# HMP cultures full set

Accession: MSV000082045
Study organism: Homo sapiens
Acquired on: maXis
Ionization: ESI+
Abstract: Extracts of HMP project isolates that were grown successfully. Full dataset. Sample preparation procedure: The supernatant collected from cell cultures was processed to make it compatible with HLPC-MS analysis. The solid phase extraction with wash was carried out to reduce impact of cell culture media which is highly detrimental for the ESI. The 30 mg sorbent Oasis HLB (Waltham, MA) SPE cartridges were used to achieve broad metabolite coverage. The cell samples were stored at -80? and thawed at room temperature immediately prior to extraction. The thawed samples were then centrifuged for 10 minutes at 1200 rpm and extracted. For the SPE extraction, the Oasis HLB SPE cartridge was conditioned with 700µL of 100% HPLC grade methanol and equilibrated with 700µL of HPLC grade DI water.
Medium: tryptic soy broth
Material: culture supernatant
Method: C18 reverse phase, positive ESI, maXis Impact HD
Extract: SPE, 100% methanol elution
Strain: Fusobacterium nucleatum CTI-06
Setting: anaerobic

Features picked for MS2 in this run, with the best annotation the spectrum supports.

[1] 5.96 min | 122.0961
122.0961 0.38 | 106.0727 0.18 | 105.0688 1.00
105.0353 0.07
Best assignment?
The ion is C8H12N+. Likely class: Benzene and substituted derivatives.
Peak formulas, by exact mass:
m/z 122.0961 precursor
m/z 105.0688 C8H9+ (NH3 lost)

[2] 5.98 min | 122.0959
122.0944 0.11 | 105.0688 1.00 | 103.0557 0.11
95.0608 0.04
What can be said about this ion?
The ion is C8H12N+.
Peak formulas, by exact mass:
m/z 105.0688 C8H9+ (NH3 lost)

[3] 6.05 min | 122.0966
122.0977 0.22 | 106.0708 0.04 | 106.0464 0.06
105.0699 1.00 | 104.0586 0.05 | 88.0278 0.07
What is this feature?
The ion is C8H12N+.
Peak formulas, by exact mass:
m/z 105.0699 C8H9+ (NH3 lost)

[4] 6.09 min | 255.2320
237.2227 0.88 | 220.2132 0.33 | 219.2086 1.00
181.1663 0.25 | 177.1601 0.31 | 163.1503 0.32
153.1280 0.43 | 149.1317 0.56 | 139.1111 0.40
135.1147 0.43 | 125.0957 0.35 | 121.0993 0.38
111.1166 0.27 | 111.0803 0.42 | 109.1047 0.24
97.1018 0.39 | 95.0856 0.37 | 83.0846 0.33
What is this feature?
The ion is C16H31O2+.
Peak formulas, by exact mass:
m/z 219.2086 C16H27+ (2 H2O lost)
m/z 153.1280 C10H17O+
m/z 139.1111 C9H15O+
m/z 125.0957 C8H13O+
m/z 111.1166 C8H15+
m/z 111.0803 C7H11O+
m/z 97.1018 C7H13+
m/z 95.0856 C7H11+
m/z 83.0846 C6H11+

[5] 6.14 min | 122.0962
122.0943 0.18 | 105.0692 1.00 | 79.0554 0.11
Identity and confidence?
The ion is C8H12N+.
Peak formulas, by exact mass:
m/z 105.0692 C8H9+ (NH3 lost)

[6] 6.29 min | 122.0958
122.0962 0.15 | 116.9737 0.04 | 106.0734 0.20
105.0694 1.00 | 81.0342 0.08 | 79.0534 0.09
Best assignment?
The ion is C8H12N+.
Peak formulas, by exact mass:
m/z 122.0962 precursor
m/z 105.0694 C8H9+ (NH3 lost)
m/z 79.0534 C6H7+ (C2H5N lost)

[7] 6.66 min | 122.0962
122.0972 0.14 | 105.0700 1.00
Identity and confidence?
The ion is C8H12N+.
Peak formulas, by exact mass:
m/z 122.0972 precursor
m/z 105.0700 C8H9+ (NH3 lost)

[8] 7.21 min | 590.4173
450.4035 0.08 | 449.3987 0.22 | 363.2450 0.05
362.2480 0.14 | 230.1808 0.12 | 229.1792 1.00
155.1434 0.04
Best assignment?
The ion is C31H61NO7P+.
Peak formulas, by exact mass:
m/z 449.3987 C29H53O3+
m/z 229.1792 C13H25O3+
m/z 155.1434 C10H19O+

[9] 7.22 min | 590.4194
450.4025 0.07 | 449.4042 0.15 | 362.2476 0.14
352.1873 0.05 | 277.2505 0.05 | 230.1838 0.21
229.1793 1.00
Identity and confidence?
The ion is C31H61NO7P+.
Peak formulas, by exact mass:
m/z 450.4025 C25H57NO3P+
m/z 352.1873 C15H31NO6P+
m/z 277.2505 C19H33O+
m/z 229.1793 C13H25O3+

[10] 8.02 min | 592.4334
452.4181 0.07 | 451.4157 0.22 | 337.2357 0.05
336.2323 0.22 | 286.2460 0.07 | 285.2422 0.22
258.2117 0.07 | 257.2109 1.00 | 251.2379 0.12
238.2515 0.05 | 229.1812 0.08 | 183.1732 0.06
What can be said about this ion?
The ion is C31H63NO7P+. Likely class: Glycerophospholipids.
Peak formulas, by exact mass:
m/z 451.4157 C29H55O3+
m/z 285.2422 C17H33O3+
m/z 257.2109 C15H29O3+
m/z 251.2379 C17H31O+
m/z 238.2515 C16H32N+
m/z 183.1732 C12H23O+

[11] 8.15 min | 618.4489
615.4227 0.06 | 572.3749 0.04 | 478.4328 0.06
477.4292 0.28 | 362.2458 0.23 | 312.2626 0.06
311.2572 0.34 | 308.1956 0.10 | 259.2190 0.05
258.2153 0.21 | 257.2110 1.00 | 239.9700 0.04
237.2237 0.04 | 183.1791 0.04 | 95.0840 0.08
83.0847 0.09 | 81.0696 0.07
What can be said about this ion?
C33H65NO7P+; most likely C33H64NO7P as [M+H]+. No structure assigned. Likely class: Glycerophospholipids.
Peak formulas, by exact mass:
m/z 477.4292 C31H57O3+
m/z 362.2458 C18H37NO4P+
m/z 311.2572 C19H35O3+
m/z 308.1956 C14H31NO4P+
m/z 257.2110 C15H29O3+
m/z 95.0840 C7H11+
m/z 83.0847 C6H11+
m/z 81.0696 C6H9+

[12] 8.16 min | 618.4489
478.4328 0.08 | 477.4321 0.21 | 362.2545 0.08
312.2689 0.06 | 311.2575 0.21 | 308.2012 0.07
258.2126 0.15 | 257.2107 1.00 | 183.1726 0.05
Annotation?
The ion is C33H65NO7P+. Likely class: Glycerophospholipids.
Peak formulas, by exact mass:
m/z 477.4321 C31H57O3+
m/z 312.2689 C22H34N+
m/z 311.2575 C19H35O3+
m/z 308.2012 C21H26NO+
m/z 257.2107 C15H29O3+
m/z 183.1726 C12H23O+

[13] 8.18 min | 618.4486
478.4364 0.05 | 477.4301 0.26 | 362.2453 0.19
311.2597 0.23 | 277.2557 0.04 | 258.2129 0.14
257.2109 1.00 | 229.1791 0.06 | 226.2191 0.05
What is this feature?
C33H65NO7P+; most likely C33H64NO7P as [M+H]+. No structure assigned.
Peak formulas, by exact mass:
m/z 477.4301 C31H57O3+
m/z 362.2453 C18H37NO4P+
m/z 311.2597 C22H33N+•
m/z 257.2109 C15H29O3+
m/z 229.1791 C13H25O3+

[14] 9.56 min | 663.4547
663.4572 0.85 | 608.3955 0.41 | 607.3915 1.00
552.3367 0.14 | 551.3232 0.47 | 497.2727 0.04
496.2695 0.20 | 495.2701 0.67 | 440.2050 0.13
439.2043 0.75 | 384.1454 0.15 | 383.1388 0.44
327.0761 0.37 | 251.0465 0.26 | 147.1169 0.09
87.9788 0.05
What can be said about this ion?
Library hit: Tris(2,4-di-tert-butylphenyl)phosphate; C42H63O4P; [M+H]+; CC(C)(C)c1ccc(OP(=O)(Oc2ccc(C(C)(C)C)cc2C(C)(C)C)Oc2ccc(C(C)(C)C)cc2C(C)(C)C)c(C(C)(C)C)c1.
Peak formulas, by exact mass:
m/z 663.4572 precursor
m/z 607.3915 C38H56O4P+ (C4H8 lost)
m/z 552.3367 C34H49O4P+•
m/z 496.2695 C30H41O4P+•
m/z 439.2043 C26H32O4P+
m/z 384.1454 C22H25O4P+•
m/z 383.1388 C22H24O4P+
m/z 327.0761 C18H16O4P+
